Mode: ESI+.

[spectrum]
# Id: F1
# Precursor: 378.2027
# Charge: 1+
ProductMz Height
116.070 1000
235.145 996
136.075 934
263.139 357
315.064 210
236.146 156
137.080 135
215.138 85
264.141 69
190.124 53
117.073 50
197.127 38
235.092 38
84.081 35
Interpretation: C19H28N3O5+; most likely C19H27N3O5 as [M+H]+. No structure assigned. Likely class: Carboxylic acids and derivatives. Estimated probability 0.98. tR 1.7 min.
Chance of each structure for C19H27N3O5 [M+H]+: Tyr-Val-Pro, CC(C)C(NC(=O)C(N)Cc1ccc(O)cc1)C(=O)N1CCCC1C(=O)O (0.47) | Val-Tyr-Pro, CC(C)C(N)C(=O)NC(Cc1ccc(O)cc1)C(=O)N1CCCC1C(=O)O (0.12) | not listed (0.41)
Annotated peaks: 116.070 = C5H10NO2+ | 136.075 = C8H10NO+ | 215.138 = C10H19N2O3+ | 263.139 = C14H19N2O3+

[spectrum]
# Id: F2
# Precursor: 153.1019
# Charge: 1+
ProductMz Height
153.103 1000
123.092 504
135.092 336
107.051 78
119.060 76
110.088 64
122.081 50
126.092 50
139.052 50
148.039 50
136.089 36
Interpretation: C8H13N2O+; most likely C8H12N2O as [M+H]+. No structure assigned. Estimated probability 0.94. tR 1.7 min.
Chance of each structure for C8H12N2O [M+H]+: 2-(3,6-dimethylpyrazin-2-yl)ethanol, Cc1cnc(C)c(CCO)n1 (0.30) | 2-(5,6-dimethylpyrazin-2-yl)ethanol, Cc1ncc(CCO)nc1C (0.07) | Cc1cnc(CCO)c(C)n1 (in silico) (0.06) | not listed (0.57)
Annotated peaks: 119.060 = C7H7N2+ (loss of CH6O) | 123.092 = C7H11N2+ (loss of CH2O) | 126.092 = C7H12NO+ (loss of HCN) | 135.092 = C8H11N2+ (loss of H2O) | 153.103 = precursor

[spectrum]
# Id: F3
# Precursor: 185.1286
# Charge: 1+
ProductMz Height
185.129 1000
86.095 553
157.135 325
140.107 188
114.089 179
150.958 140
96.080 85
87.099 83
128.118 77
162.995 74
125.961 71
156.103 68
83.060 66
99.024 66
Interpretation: Ion formula C9H17N2O2+; adduct and structure open. Likely class: Carboxylic acids and derivatives. Estimated probability 0.91. tR 1.8 min.
Chance of each structure for C9H16N2O2 [M+H]+: 3-methyl-6-(2-methylpropyl)piperazine-2,5-dione, CC(C)CC1NC(=O)C(C)NC1=O (0.09) | 3-[(2S)-Butan-2-yl]-6-methylpiperazine-2,5-dione, CCC(C)C1NC(=O)C(C)NC1=O (0.05) | not listed (0.86)
Annotated peaks: 83.060 = C4H7N2+ | 86.095 = C5H12N+ (loss of C4H5NO2) | 96.080 = C6H10N+ (loss of C3H7NO2) | 140.107 = C8H14NO+ (loss of CH3NO) | 156.103 = C8H14NO2+ (loss of CH3N) | 157.135 = C8H17N2O+ (loss of CO) | 185.129 = precursor

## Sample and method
Species named by the depositors: Escherichia coli
Acquired on: maXis 4G
Medium: tryptic soy broth
Material: culture supernatant
Extract: solid-phase extraction, methanol eluate
Project: AMG Bloom Attack
MassIVE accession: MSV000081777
